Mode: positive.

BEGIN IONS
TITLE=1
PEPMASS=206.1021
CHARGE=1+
55.055 7 C4H7+ loss of C4H9NO5
60.045 9 C2H6NO+ loss of C6H10O4
72.081 12 C4H10N+ loss of C4H6O5
74.060 9 C3H8NO+ loss of C5H8O4
84.081 11 C5H10N+ loss of C3H6O5
85.029 6 C4H5O2+ loss of C4H11NO3
86.060 7 C4H8NO+ loss of C4H8O4
86.096 7 C5H12N+ loss of C3H4O5
87.044 20 C4H7O2+ loss of C4H9NO3
100.076 8 C5H10NO+ loss of C3H6O4
101.060 8 C5H9O2+ loss of C3H7NO3
112.076 9 C6H10NO+ loss of C2H6O4
114.054 6 C5H8NO2+ loss of C3H8O3
118.086 6 C5H12NO2+ loss of C3H4O3
124.076 11 C7H10NO+ loss of CH6O4
128.070 10 C6H10NO2+ loss of C2H6O3
130.086 20 C6H12NO2+ loss of C2H4O3
142.050 9 C6H8NO3+ loss of C2H8O2
142.086 29 C7H12NO2+ loss of CH2O2 + H2O
144.101 7 C7H14NO2+ loss of CH2O3
145.105 8
146.081 19 C6H12NO3+ loss of C2H4O2
160.097 61 C7H14NO3+ loss of CH2O2
170.081 16 C8H12NO3+ loss of 2 H2O
170.117 6
188.092 20 C8H14NO4+ loss of H2O
188.128 51
206.102 100 precursor
END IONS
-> C8H16NO5+; most likely C8H15NO5 as [M+H]+. No structure assigned. Likely class: Carboxylic acids and derivatives. RT = 20 s.
Ranked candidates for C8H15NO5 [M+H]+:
- 9% CC(O)C(NCCCC(=O)O)C(=O)O (in silico)
- 3% O=C(O)CCCNC(CCO)C(=O)O (in silico)
- 88% something else

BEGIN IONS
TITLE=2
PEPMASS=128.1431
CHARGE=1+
55.055 10 C4H7+ loss of C4H11N
82.065 2
83.086 31 C6H11+ loss of C2H7N
84.089 1
100.076 3
128.143 100 precursor
END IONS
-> Ion formula C8H18N+; adduct and structure open. Likely class: Organonitrogen compounds. RT = 34 s

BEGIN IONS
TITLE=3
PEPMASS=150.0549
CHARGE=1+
79.055 1 C6H7+ loss of C2HNO2
81.070 1
94.065 1 C6H8N+ loss of C2O2
95.049 4 C6H7O+ loss of C2HNO
97.859 1
99.003 5
105.070 1
121.028 2 C7H5O2+ loss of CH3N
121.064 1
122.019 14
122.060 15 C7H8NO+ loss of CO
123.044 2 C7H7O2+ loss of HCN
128.019 1
132.004 4
132.045 1 C8H6NO+ loss of H2O
133.028 3 C8H5O2+ loss of NH3
141.997 1
150.055 100 precursor
END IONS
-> Ion formula C8H8NO2+; adduct and structure open. RT = 37 s

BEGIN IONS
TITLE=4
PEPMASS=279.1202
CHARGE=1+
99.044 6 C5H7O2+ loss of C8H13NaO3
191.104 12 C10H16NaO2+ loss of C3H4O3
279.120 100 precursor
END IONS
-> Ion formula C13H20NaO5+; adduct and structure open. This ion alone may not settle the call. RT = 178 s

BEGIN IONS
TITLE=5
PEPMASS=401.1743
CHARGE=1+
55.055 5 C4H7+
67.055 5 C5H7+
216.797 5
249.092 18 C17H13O2+ loss of C9H12O2
337.160 26
339.174 10 C25H23O+ loss of CH2O3
355.169 9 C25H23O2+ loss of CH2O2
373.179 5 C25H25O3+ loss of CO
381.212 5
383.164 100 C26H23O3+ loss of H2O
383.210 10
END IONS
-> Level 4: C26H25O4+. RT = 193 s

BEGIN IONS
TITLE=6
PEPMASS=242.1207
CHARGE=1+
55.055 9 C4H7+ loss of C8H13NO2S
57.070 5 C4H9+ loss of C8H11NO2S
69.070 7 C5H9+ loss of C7H11NO2S
81.070 6 C6H9+ loss of C6H11NO2S
83.085 7 C6H11+ loss of C6H9NO2S
93.070 5 C7H9+ loss of C5H11NO2S
95.085 5 C7H11+ loss of C5H9NO2S
97.065 5 C6H9O+ loss of C6H11NOS
97.101 13 C7H13+ loss of C5H7NO2S
140.016 22 C6H6NOS+ loss of C6H14O
149.132 14 C11H17+ loss of CH3NO2S
154.032 7 C7H8NOS+ loss of C5H12O
168.048 12 C8H10NOS+ loss of C4H10O
182.063 7 C9H12NOS+ loss of C3H8O
224.110 100 C12H18NOS+ loss of H2O
225.113 6
242.121 37 precursor
END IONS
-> C12H20NO2S+; most likely C12H19NO2S as [M+H]+. No structure assigned. RT = 345 s

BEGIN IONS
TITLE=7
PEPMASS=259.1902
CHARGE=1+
57.070 100 C4H9+
62.060 78
76.039 95
83.086 47 C6H11+ loss of C8H16O4
95.086 47 C7H11+ loss of C7H16O4
130.929 45
149.132 100 C11H17+ loss of C3H10O4
159.116 50 C12H15+ loss of C2H12O4
240.267 52
END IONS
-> C14H27O4+; most likely C14H26O4 as [M+H]+. No structure assigned. RT = 346 s

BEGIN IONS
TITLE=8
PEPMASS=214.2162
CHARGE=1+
57.070 16 C4H9+ loss of C9H19NO
71.086 13 C5H11+ loss of C8H17NO
102.091 100 C5H12NO+ loss of C8H16
214.216 91 precursor
END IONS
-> C13H28NO+; most likely C13H27NO as [M+H]+. No structure assigned. RT = 349 s.
Ranked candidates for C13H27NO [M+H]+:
- 10% N-octylpentanamide, CCCCCCCCNC(=O)CCCC
- 90% something else

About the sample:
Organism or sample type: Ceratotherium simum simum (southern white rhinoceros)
Mass spectrometer: Q Exactive
Method: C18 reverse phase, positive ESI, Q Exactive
Sex: female
Setting: zoo
Extract: methanol-water (1:1)
Health: healthy
Latitude and longitude as deposited: 32.88 N, 117.23 W
Material: feces
Project: SD Zoo - Rhino fecal samples 2019
Accession: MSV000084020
